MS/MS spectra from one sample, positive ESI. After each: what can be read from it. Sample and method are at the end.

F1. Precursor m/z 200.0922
154.0863; 100 <C8H12NO2+ (loss of CH2O2)> | 200.0921; 21 <C9H14NO4+ precursor> | 100.0757; 18 <C5H10NO+> | 126.0915; 13 <C7H12NO+ (loss of C2H2O3)> | 155.0896; 9 | 182.0815; 9 <C9H12NO3+ (loss of H2O)> | 130.0501; 3 | 84.0444; 3 | 101.0791; 2 | 128.9509; 2
Composition C9H14NO4+; not identified further. Class: Carboxylic acids and derivatives. Estimated probability 1.00. RT 0.6 min.

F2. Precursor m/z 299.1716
299.1715; 100 <C13H23N4O4+ precursor> | 229.1295; 77 <C9H17N4O3+ (loss of C4H6O)> | 166.0976; 65 <C8H12N3O+> | 70.0654; 31 <C4H8N+> | 116.0707; 27 <C5H10NO2+> | 114.0663; 25 <C4H8N3O+> | 281.1609; 12 <C13H21N4O3+ (loss of H2O)> | 187.1079; 11 <C8H15N2O3+> | 168.1132; 10 <C8H14N3O+> | 184.1083; 9 <C8H14N3O2+>
Ion C13H23N4O4+, likely [M+H]+ of C13H22N4O4; structure open. Class: Carboxylic acids and derivatives. Estimated probability 0.87. RT 0.6 min.
Chance of each structure for C13H22N4O4 [M+H]+: CCCC(=O)NC(CCCN=C1NC(=O)C(C)N1)C(=O)O (in silico): 17%; none of these: 83%

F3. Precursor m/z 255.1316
255.1315; 100 <C10H20N2NaO4+ precursor> | 142.0476; 40 <C4H9NNaO3+> | 211.1055; 25 <C8H16N2NaO3+ (loss of C2H4O)> | 225.1345; 15 | 166.0975; 9 | 114.0914; 6 <C6H12NO+> | 137.0601; 6 <C8H9O2+> | 89.0598; 4 <C4H9O2+> | 84.0808; 4 <C5H10N+> | 115.0391; 3 <C5H7O3+>
Ion C10H20N2NaO4+, likely [M+Na]+ of C10H20N2O4; structure open. Class: Carboxylic acids and derivatives. Estimated probability 0.93. RT 0.6 min.

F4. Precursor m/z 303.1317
303.1312; 100 <C14H20N2NaO4+ precursor> | 123.0555; 63 <C6H7N2O+> | 204.0633; 51 <C9H11NNaO3+ (loss of C5H9NO)> | 110.0714; 43 | 86.0965; 43 <C5H12N+> | 143.1181; 37 <C7H15N2O+> | 70.0655; 32 <C4H8N+> | 84.0809; 31 <C5H10N+> | 130.0865; 24 <C6H12NO2+> | 116.0707; 20 <C5H10NO2+>
Tyrosyl-Valine, CC(C)C(NC(=O)C(N)Cc1ccc(O)cc1)C(=O)O or a close isomer (C14H20N2O4, [M+Na]+). Class: Carboxylic acids and derivatives. Another ion of the same compound would help confirm this. Estimated probability 0.92. RT 0.7 min.

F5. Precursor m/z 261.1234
244.0967; 100 <C14H14NO3+ (loss of NH3)> | 232.0968; 91 <C13H14NO3+ (loss of CH3N)> | 86.0965; 89 <C5H12N+> | 197.1288; 87 | 132.1021; 72 | 84.0445; 53 <C4H6NO+> | 243.1339; 52 | 186.0916; 35 <C12H12NO+ (loss of C2H5NO2)> | 261.1228; 25 <C14H17N2O3+ precursor> | 129.0660; 23 <C5H9N2O2+>
Composition C14H17N2O3+; not identified further. Estimated probability 1.00. RT 0.7 min.

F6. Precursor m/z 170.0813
170.0812; 100 <C8H12NO3+ precursor> | 124.0759; 82 <C7H10NO+ (loss of CH2O2)> | 129.1024; 57 | 70.0654; 33 <C4H8N+> | 142.0864; 25 <C7H12NO2+ (loss of CO)> | 152.0706; 22 <C8H10NO2+ (loss of H2O)> | 86.0965; 16 <C5H12N+ (loss of C3O3)> | 96.0808; 15 <C6H10N+ (loss of C2H2O3)> | 138.1028; 11 | 84.0808; 10 <C5H10N+ (loss of C3H2O3)>
Composition C8H12NO3+; not identified further. Estimated probability 0.98. RT 0.7 min.

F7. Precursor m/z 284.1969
266.1863; 100 <C14H24N3O2+ (loss of H2O)> | 284.1968; 78 <C14H26N3O3+ precursor> | 142.0977; 31 <C6H12N3O+> | 248.1757; 29 <C14H22N3O+ (loss of 2 H2O)> | 124.0871; 26 <C6H10N3+> | 125.0711; 26 <C6H9N2O+> | 107.0604; 24 <C6H7N2+> | 81.0449; 18 <C4H5N2+> | 267.1900; 16 | 56.0500; 10 <C3H6N+>
Ion C14H26N3O3+, likely [M+H]+ of C14H25N3O3; structure open. Estimated probability 0.91. RT 0.7 min.
Chance of each structure for C14H25N3O3 [M+H]+: CCCCCC(O)CC(=O)NC(CO)Cc1cnc[nH]1 (in silico): 6%; O=C(CCCCCCCO)NC(CO)Cc1cnc[nH]1 (in silico): 3%; CCC(O)CCCCC(=O)NC(CO)Cc1cnc[nH]1 (in silico): 3%; none of these: 88%

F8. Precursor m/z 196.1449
95.0604; 100 <C5H7N2+> | 112.0870; 58 <C5H10N3+ (loss of C5H8O)> | 196.1447; 55 <C10H18N3O+ precursor> | 178.1340; 16 <C10H16N3+ (loss of H2O)> | 136.0760; 14 <C8H10NO+ (loss of C2H8N2)> | 179.0705; 7 | 137.0599; 7 | 96.0638; 5 | 89.0596; 5 | 131.9511; 4
Ion C10H18N3O+, likely [M+H]+ of C10H17N3O; structure open. Class: Fatty Acyls. Estimated probability 0.95. RT 0.7 min.

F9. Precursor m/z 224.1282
165.0547; 100 <C9H9O3+ (loss of C3H9N)> | 123.0442; 34 <C7H7O2+> | 108.0445; 22 <C6H6NO+> | 152.0707; 18 <C8H10NO2+ (loss of C4H8O)> | 166.0580; 11 | 224.1283; 8 <C12H18NO3+ precursor> | 121.0286; 7 <C7H5O2+> | 178.0500; 7 | 206.0450; 5 | 60.0448; 5 <C2H6NO+>
Composition C12H18NO3+; not identified further. Estimated probability 0.98. RT 0.7 min.

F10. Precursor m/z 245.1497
100.0757; 100 <C5H10NO+> | 86.0965; 61 <C5H12N+> | 132.1022; 40 <C6H14NO2+> | 116.0708; 15 <C5H10NO2+> | 87.0554; 13 <C3H7N2O+> | 143.1182; 11 <C7H15N2O+> | 115.0504; 10 <C4H7N2O2+> | 142.0865; 9 <C7H12NO2+> | 245.1497; 9 <C11H21N2O4+ precursor> | 189.1237; 9 <C8H17N2O3+ (loss of C3H4O)>
Ion C11H21N2O4+, likely [M+H]+ of C11H20N2O4; structure open. Class: Carboxylic acids and derivatives. Estimated probability 0.97. RT 0.7 min.

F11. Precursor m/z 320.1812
116.0708; 100 <C5H10NO2+> | 72.0810; 93 <C4H10N+> | 189.0873; 86 <C7H13N2O4+> | 143.0817; 85 <C6H11N2O2+> | 161.0921; 81 <C6H13N2O3+> | 86.0965; 78 <C5H12N+> | 98.0601; 30 <C5H8NO+> | 132.1022; 27 <C6H14NO2+> | 129.1024; 26 <C6H13N2O+> | 301.1183; 25
Ion C13H26N3O6+, likely [M+H]+ of C13H25N3O6; structure open. Class: Carboxylic acids and derivatives. Estimated probability 0.96. RT 0.8 min.
Chance of each structure for C13H25N3O6 [M+H]+: Ser-Thr-Ile, CCC(C)C(NC(=O)C(NC(=O)C(N)CO)C(C)O)C(=O)O: 11%; Ser-Thr-Leu, CC(C)CC(NC(=O)C(NC(=O)C(N)CO)C(C)O)C(=O)O: 9%; none of these: 80%

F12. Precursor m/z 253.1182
148.1123; 100 <C10H14N+> | 162.0550; 27 <C9H8NO2+ (loss of C3H9NO2)> | 84.0809; 25 <C5H10N+> | 175.1232; 19 <C11H15N2+ (loss of CH2O4)> | 208.0609; 12 <C10H10NO4+ (loss of C2H7N)> | 195.1131; 10 <C10H15N2O2+ (loss of C2H2O2)> | 190.0500; 9 <C10H8NO3+ (loss of C2H9NO)> | 149.1156; 7 | 192.1022; 7 <C11H14NO2+ (loss of CH3NO2)> | 88.0757; 6 <C4H10NO+>
Best ion formula, uncertain: C12H17N2O4+. Estimated probability 0.81. RT 0.8 min.

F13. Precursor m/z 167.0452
167.0453; 100 <C7H7N2O3+ precursor> | 140.0345; 93 <C6H6NO3+ (loss of HCN)> | 122.0238; 10 <C6H4NO2+ (loss of CH3NO)> | 141.0378; 6 | 84.9598; 6 | 120.0810; 5 | 112.0394; 3 | 104.0131; 3 | 94.0288; 2 | 121.0398; 2
Composition C7H7N2O3+; not identified further. Class: Pyridines and derivatives. Estimated probability 1.00. RT 0.8 min.

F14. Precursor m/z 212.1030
167.0452; 100 <C7H7N2O3+ (loss of C2H7N)> | 128.0708; 50 <C6H10NO2+ (loss of C3H4N2O)> | 165.0645; 23 | 72.0810; 20 <C4H10N+> | 88.0757; 19 <C4H10NO+> | 194.0816; 19 | 196.0971; 18 | 86.0965; 17 <C5H12N+> | 168.0486; 15 | 168.1019; 12
Composition C9H14N3O3+; not identified further. Estimated probability 1.00. RT 0.8 min.
Chance of each structure for C9H10N2O3 [M+NH4]+: 4-Aminohippuric acid, Nc1ccc(C(=O)NCC(=O)O)cc1: 15%; none of these: 85%

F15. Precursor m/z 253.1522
253.1522; 100 <C11H22N2NaO3+ precursor> | 166.0863; 26 <C9H12NO2+ (loss of C2H10NNaO)> | 120.0810; 25 <C8H10N+> | 60.0448; 17 <C2H6NO+> | 140.0684; 17 <C5H11NNaO2+> | 154.0839; 14 <C6H13NNaO2+ (loss of C5H9NO)> | 148.1123; 10 <C10H14N+> | 207.1130; 7 | 175.1231; 5 <C11H15N2+ (loss of H7NaO3)> | 140.0346; 4
Ion C11H22N2NaO3+, likely [M+Na]+ of C11H22N2O3; structure open. Class: Carboxylic acids and derivatives. Estimated probability 0.96. RT 0.8 min.
Chance of each structure for C11H22N2O3 [M+Na]+: ValylIsoleucine, CCC(C)C(NC(=O)C(N)C(C)C)C(=O)O: 5%; Valylleucine, CC(C)CC(NC(=O)C(N)C(C)C)C(=O)O: 4%; H-Ile-Val-OH, CCC(C)C(N)C(=O)NC(C(=O)O)C(C)C: 3%; Leucylvaline, CC(C)CC(N)C(=O)NC(C(=O)O)C(C)C: 3%; none of these: 85%

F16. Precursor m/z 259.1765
259.1765; 100 <C11H23N4O3+ precursor> | 158.0925; 33 <C6H12N3O2+ (*C(CCCNC(=N)N)C(=O)O)> | 175.1192; 23 <C6H15N4O2+ (*NC(CCCNC(=N)N)C(=O)O)> | 242.1500; 20 <C11H20N3O3+ (loss of NH3)> | 70.0654; 20 <C4H8N+> | 200.1285; 20 <C10H18NO3+ (*CCCC(NC(=O)CCCC)C(=O)O)> | 116.0707; 15 <C5H10NO2+> | 115.0868; 14 <C5H11N2O+> | 84.0809; 12 | 86.0965; 9 <C5H12N+>
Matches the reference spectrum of Arg-C5:0. Formula C11H22N4O3, ion [M+H]+, structure CCCCC(=O)NC(CCCNC(=N)N)C(=O)O. RT 0.9 min.

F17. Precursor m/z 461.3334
231.1703; 100 <C11H23N2O3+> | 86.0965; 95 <C5H12N+> | 72.0810; 84 <C4H10N+> | 232.1739; 10 | 185.1651; 9 <C10H21N2O+> | 132.1022; 8 <C6H14NO2+> | 101.0709; 5 <C4H9N2O+> | 87.0998; 4 | 84.0809; 4 | 118.0863; 4
Composition C22H45N4O6+; not identified further. Class: Carboxylic acids and derivatives. Estimated probability 0.98. RT 0.9 min.

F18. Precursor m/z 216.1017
121.0650; 100 <C8H9O+ (loss of C5H5NO)> | 96.0444; 28 <C5H6NO+> | 216.1020; 19 <C13H14NO2+ precursor> | 198.0767; 13 | 72.0810; 12 | 86.0965; 8 | 93.0700; 8 <C7H9+> | 70.0654; 7 <C4H8N+> | 114.0552; 7 <C5H8NO2+> | 122.0684; 6
Composition C13H14NO2+; not identified further. Estimated probability 1.00. RT 0.9 min.

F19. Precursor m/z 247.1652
86.0965; 100 <C5H12N+> | 134.0814; 47 <C5H12NO3+> | 116.0707; 15 <C5H10NO2+> | 230.1035; 11 | 69.0702; 6 <C5H9+> | 104.0528; 5 | 70.0654; 5 <C4H8N+> | 74.0603; 5 <C3H8NO+> | 87.0998; 5 | 224.9269; 4
Composition C11H23N2O4+; not identified further. Class: Carboxylic acids and derivatives. Estimated probability 1.00. RT 0.9 min.

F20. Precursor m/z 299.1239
222.0760; 100 <C11H12NO4+ (loss of C2H7NO2)> | 264.0865; 83 <C13H14NO5+ (loss of H2O + NH3)> | 194.0815; 56 <C10H12NO3+> | 246.0760; 48 <C13H12NO4+ (loss of 2 H2O + NH3)> | 221.0920; 47 <C11H13N2O3+ (loss of C2H6O3)> | 239.1025; 37 <C11H15N2O4+ (loss of C2H4O2)> | 178.0864; 31 <C10H12NO2+> | 236.0918; 22 <C12H14NO4+ (loss of CH5NO2)> | 87.0441; 18 <C4H7O2+> | 70.0654; 14 <C4H8N+>
Composition C13H19N2O6+; not identified further. Estimated probability 0.94. RT 0.9 min.

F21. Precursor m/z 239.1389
239.1388; 100 <C12H19N2O3+ precursor> | 193.1339; 80 <C11H17N2O+ (loss of CH2O2)> | 192.1021; 29 <C11H14NO2+ (loss of CH5NO)> | 222.1235; 24 | 89.0597; 21 | 132.0810; 16 <C9H10N+> | 193.1054; 14 | 133.0858; 10 | 194.1372; 9 | 99.0441; 9 <C5H7O2+>
Composition C12H19N2O3+; not identified further. Estimated probability 1.00. RT 1.0 min.

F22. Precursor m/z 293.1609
70.0654; 100 <C4H8N+> | 112.0870; 52 <C5H10N3+> | 276.1342; 46 <C14H18N3O3+ (loss of NH3)> | 120.0809; 39 <C8H10N+> | 166.0863; 35 <C9H12NO2+> | 293.1608; 34 <C14H21N4O3+ precursor> | 83.0604; 25 <C4H7N2+> | 231.1127; 21 <C13H15N2O2+ (loss of CH6N2O)> | 277.1182; 19 | 84.0444; 19 <C4H6NO+>
Level 4: C14H20N4O3 | [M+H]+. RT 1.0 min.

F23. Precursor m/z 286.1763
127.0868; 100 <C6H11N2O+> | 70.0654; 85 <C4H8N+> | 155.0816; 49 <C7H11N2O2+> | 86.0966; 21 <C5H12N+> | 74.0239; 17 <C2H4NO2+> | 229.1552; 16 <C11H21N2O3+ (loss of C2H3NO)> | 144.1021; 12 <C7H14NO2+> | 56.0499; 12 <C3H6N+> | 84.0808; 12 <C5H10N+> | 107.0492; 10 <C7H7O+>
Ion C13H24N3O4+, likely [M+H]+ of C13H23N3O4; structure open. Estimated probability 0.94. RT 1.0 min.
Chance of each structure for C13H23N3O4 [M+H]+: Gly-Pro-Ile, CCC(C)C(NC(=O)C1CCCN1C(=O)CN)C(=O)O: 15%; Gly-Pro-Leu, CC(C)CC(NC(=O)C1CCCN1C(=O)CN)C(=O)O: 10%; none of these: 75%

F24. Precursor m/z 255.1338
134.0966; 100 <C9H12N+> | 209.1286; 44 <C11H17N2O2+ (loss of CH2O2)> | 255.1337; 36 <C12H19N2O4+ precursor> | 84.0808; 34 <C5H10N+> | 160.0757; 31 <C10H10NO+ (loss of C2H9NO3)> | 192.0657; 31 <C10H10NO3+ (loss of C2H9NO)> | 197.1287; 28 <C10H17N2O2+ (loss of C2H2O2)> | 192.1021; 27 <C11H14NO2+ (loss of CH5NO2)> | 191.1181; 24 <C11H15N2O+ (loss of CH2O2 + H2O)> | 211.1444; 22 <C11H19N2O2+ (loss of CO2)>
Composition C12H19N2O4+; not identified further. Estimated probability 0.99. RT 1.0 min.

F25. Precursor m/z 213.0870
178.0500; 100 <C9H8NO3+ (loss of H2O + NH3)> | 196.0608; 55 <C9H10NO4+ (loss of NH3)> | 150.0550; 12 <C8H8NO2+ (loss of CH5NO2)> | 106.0652; 11 <C7H8N+> | 179.0531; 11 | 142.1228; 10 | 128.0708; 9 <C6H10NO2+ (loss of C3H3NO2)> | 124.0395; 7 <C6H6NO2+ (loss of C3H7NO2)> | 168.0293; 6 <C7H6NO4+ (loss of C2H7N)> | 197.0641; 5
Ion C9H13N2O4+, likely [M+NH4]+ of C9H9NO4; structure open. Estimated probability 0.70. RT 1.1 min.

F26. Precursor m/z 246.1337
134.0814; 100 <C5H12NO3+> | 113.0598; 50 <C6H9O2+> | 71.0494; 38 <C4H7O+> | 246.1334; 22 <C11H20NO5+ precursor> | 95.0491; 14 <C6H7O+> | 117.0547; 9 <C5H9O3+> | 228.1233; 9 <C11H18NO4+ (loss of H2O)> | 182.1178; 7 <C10H16NO2+ (loss of CH2O2 + H2O)> | 88.0757; 6 <C4H10NO+> | 70.0654; 5 <C4H8N+>
Ion C11H20NO5+, likely [M+H]+ of C11H19NO5; structure open. Estimated probability 0.95. RT 1.1 min.
Chance of each structure for C11H19NO5 [M+H]+: CC(=CC(=O)NCCCC(O)C(=O)O)CCO (in silico): 16%; none of these: 84%

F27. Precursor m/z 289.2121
289.2120; 100 <C14H29N2O4+ precursor> | 84.0809; 35 <C5H10N+> | 130.0865; 30 <C6H12NO2+> | 205.1549; 21 <C9H21N2O3+ (loss of C5H8O)> | 187.1445; 18 <C9H19N2O2+> | 142.1228; 16 <C8H16NO+> | 124.1124; 14 <C8H14N+> | 271.2016; 14 <C14H27N2O3+ (loss of H2O)> | 243.0764; 14 | 70.0654; 12 <C4H8N+>
Ion C14H29N2O4+, likely [M+H]+ of C14H28N2O4; structure open. Estimated probability 0.91. RT 1.2 min.

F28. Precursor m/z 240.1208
240.1207; 100 <C10H19NNaO4+ precursor> | 89.0598; 25 <C4H9O2+> | 195.0999; 19 <C9H16NaO3+ (loss of CH3NO)> | 195.1231; 16 | 84.0808; 13 <C5H10N+> | 84.9598; 13 | 180.0660; 11 | 137.0236; 10 | 133.0860; 10 <C6H13O3+> | 179.1044; 10 <C9H16NaO2+ (loss of CH3NO2)>
Ion C10H19NNaO4+, likely [M+Na]+ of C10H19NO4; structure open. Class: Carboxylic acids and derivatives. Another ion of the same compound would help confirm this. Estimated probability 0.91. RT 1.3 min.

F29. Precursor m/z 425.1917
389.1706; 100 <C20H25N2O6+ (loss of 2 H2O)> | 70.0654; 62 <C4H8N+> | 214.1077; 31 <C10H16NO4+> | 263.1390; 25 <C14H19N2O3+> | 390.1741; 21 | 196.0971; 18 <C10H14NO3+> | 81.0336; 15 <C5H5O+> | 84.0808; 14 <C5H10N+> | 407.1820; 13 <C20H27N2O7+ (loss of H2O)> | 232.1181; 12 <C10H18NO5+>
Ion C20H29N2O8+, likely [M+H]+ of C20H28N2O8; structure open. Class: Carboxylic acids and derivatives. Estimated probability 0.97. RT 1.3 min.
Chance of each structure for C20H28N2O8 [M+H]+: O=C(O)C(Cc1ccccc1)NC(=O)C1CCCN1CC(=O)C(O)C(O)C(O)CO (in silico): 10%; O=C(O)C(Cc1ccccc1)NC(=O)C1CCCN1CC1(O)OC(CO)C(O)C1O (in silico): 9%; none of these: 81%

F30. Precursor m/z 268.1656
95.0604; 100 <C5H7N2+> | 268.1654; 75 <C13H22N3O3+ precursor> | 112.0870; 40 <C5H10N3+> | 250.1549; 18 <C13H20N3O2+ (loss of H2O)> | 96.0637; 5 | 251.1591; 3 | 83.0857; 2
Ion C13H22N3O3+, likely [M+H]+ of C13H21N3O3; structure open. Class: Fatty Acyls. Estimated probability 0.99. RT 1.3 min.
Chance of each structure for C13H21N3O3 [M+H]+: O=C(O)CCCCCCC(=O)NCCc1cnc[nH]1 (in silico): 18%; none of these: 82%

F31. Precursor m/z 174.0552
146.0602; 100 <C9H8NO+ (loss of CO)> | 174.0551; 74 <C10H8NO2+ precursor> | 156.1020; 17 | 147.0635; 10 | 125.0027; 4 | 128.0497; 3 | 106.9920; 3 | 157.1054; 2
Ion C10H8NO2+, likely [M+H]+ of C10H7NO2; structure open. Estimated probability 0.96. RT 1.4 min.
Chance of each structure for C10H7NO2 [M+H]+: 2-quinolinecarboxylic acid, O=C(O)c1ccc2ccccc2n1: 42%; none of these: 58%

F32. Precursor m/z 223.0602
163.0389; 100 <C9H7O3+ (loss of C2H4O2)> | 137.0236; 89 <C7H5O3+ (loss of C4H6O2)> | 155.9749; 36 | 200.9729; 33 | 177.0548; 26 <C10H9O3+ (loss of CH2O2)> | 137.9644; 24 | 85.0285; 22 <C4H5O2+> | 149.0598; 22 <C9H9O2+ (loss of C2H2O3)> | 141.9589; 20 | 177.9567; 19
Composition C11H11O5+; not identified further. Estimated probability 0.99. RT 1.4 min.

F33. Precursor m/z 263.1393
70.0654; 100 <C4H8N+> | 263.1389; 21 <C14H19N2O3+ precursor> | 86.0965; 11 <C5H12N+> | 202.0865; 6 <C12H12NO2+ (loss of C2H7NO)> | 126.0915; 4 | 111.9684; 4 | 121.0285; 3 | 246.0762; 3 | 162.0915; 3 | 108.0809; 3
Ion C14H19N2O3+, likely [M+H]+ of C14H18N2O3; structure open. Estimated probability 0.93. RT 1.5 min.
Chance of each structure for C14H18N2O3 [M+H]+: Prolylyphenylalanine, O=C(O)C(Cc1ccccc1)NC(=O)C1CCCN1: 39%; none of these: 61%

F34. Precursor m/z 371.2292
187.1080; 100 <C8H15N2O3+> | 70.0654; 62 <C4H8N+> | 175.0342; 31 <C5H7N2O5+> | 129.1024; 22 <C6H13N2O+> | 86.0965; 20 <C5H12N+> | 157.1335; 14 <C8H17N2O+> | 188.1114; 13 | 84.0809; 9 <C5H10N+> | 345.1302; 8 | 130.0865; 5 <C6H12NO2+>
Ion C17H31N4O5+, likely [M+H]+ of C17H30N4O5; structure open. Class: Polypeptides. Estimated probability 0.97. RT 1.5 min.

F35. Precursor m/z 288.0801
288.0800; 100 <C14H14N3O2S+ precursor> | 135.0555; 95 <C7H7N2O+> | 154.0322; 81 <C7H8NOS+> | 255.1001; 30 <C14H13N3O2+•> | 123.0680; 20 <C7H9NO+•> | 128.0707; 7 <C6H10NO2+> | 136.0588; 6 | 155.0357; 6 | 122.0601; 6 <C7H8NO+> | 256.1038; 5
Ion C14H14N3O2S+, likely [M+H]+ of C14H13N3O2S; structure open. Class: Benzimidazoles. Estimated probability 0.96. RT 1.5 min.
Chance of each structure for C14H13N3O2S [M+H]+: Cc1c(CSc2nc3ccc(O)cc3[nH]2)[nH]ccc1=O: 43%; Cc1c(O)ccnc1CSc1nc2c(O)cccc2[nH]1 (in silico): 7%; none of these: 50%

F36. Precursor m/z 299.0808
163.0422; 100 <C6H11O3S+> | 145.0319; 96 <C6H9O2S+> | 61.0111; 95 <C2H5S+> | 97.0284; 54 <C5H5O2+> | 75.0265; 48 <C3H7S+> | 89.0597; 36 | 70.0654; 32 | 137.0461; 31 <C5H5N4O+> | 133.0863; 20 | 86.0964; 18
Tentative: 5'-Methylthioinosine (C11H14N4O4S, [M+H]+), c1nc(=O)c2ncn(C3OC(CSC)C(O)C3O)c2[nH]1, or a close isomer. Compound class: Nucleosides, nucleotides, and analogues > 5-deoxyribonucleosides. RT 1.5 min.

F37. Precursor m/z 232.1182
102.0550; 100 <C4H8NO2+> | 188.0709; 64 | 130.0501; 32 <C5H8NO3+> | 146.0602; 26 <C9H8NO+ (loss of CH10O4)> | 57.0703; 24 <C4H9+> | 148.0606; 23 <C5H10NO4+ (loss of C5H8O)> | 72.0810; 23 <C4H10N+> | 86.0965; 14 <C5H12N+> | 208.9551; 14 | 84.0445; 10 <C4H6NO+>
Ion C10H18NO5+, likely [M+H]+ of C10H17NO5; structure open. Class: Carboxylic acids and derivatives. Estimated probability 0.99. RT 1.6 min.
Chance of each structure for C10H17NO5 [M+H]+: CC(C)CC(=O)NC(CCC(=O)O)C(=O)O: 15%; 2-(2-methylbutanoylamino)pentanedioic acid, CCC(C)C(=O)NC(CCC(=O)O)C(=O)O: 4%; none of these: 81%

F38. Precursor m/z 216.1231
113.0598; 100 <C6H9O2+> | 104.0706; 94 <C4H10NO2+> | 87.0441; 51 <C4H7O2+> | 86.0601; 43 <C4H8NO+> | 95.0491; 25 <C6H7O+> | 216.1231; 20 <C10H18NO4+ precursor> | 198.1129; 15 <C10H16NO3+ (loss of H2O)> | 67.0545; 10 <C5H7+> | 180.1022; 9 <C10H14NO2+ (loss of 2 H2O)> | 112.0758; 8 <C6H10NO+>
Composition C10H18NO4+; not identified further. Estimated probability 1.00. RT 1.6 min.
Chance of each structure: Fuscoatramide, CC(=CC(=O)NCCCC(=O)O)CCO as [M+H]+: 8%; Hopantenic acid, CC(C)(CO)C(O)C(=O)NCCCC(=O)O as [M+H-H2O]+: 6%; none of these: 86%

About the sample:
Organism: Homo sapiens
Instrument: Q Exactive
Study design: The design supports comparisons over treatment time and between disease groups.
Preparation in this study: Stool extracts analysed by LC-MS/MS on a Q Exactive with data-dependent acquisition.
Time: week 2
Material: feces
Clinical group: Crohn's disease
Study: Untargeted Metabolomics Samples UCSD
Repository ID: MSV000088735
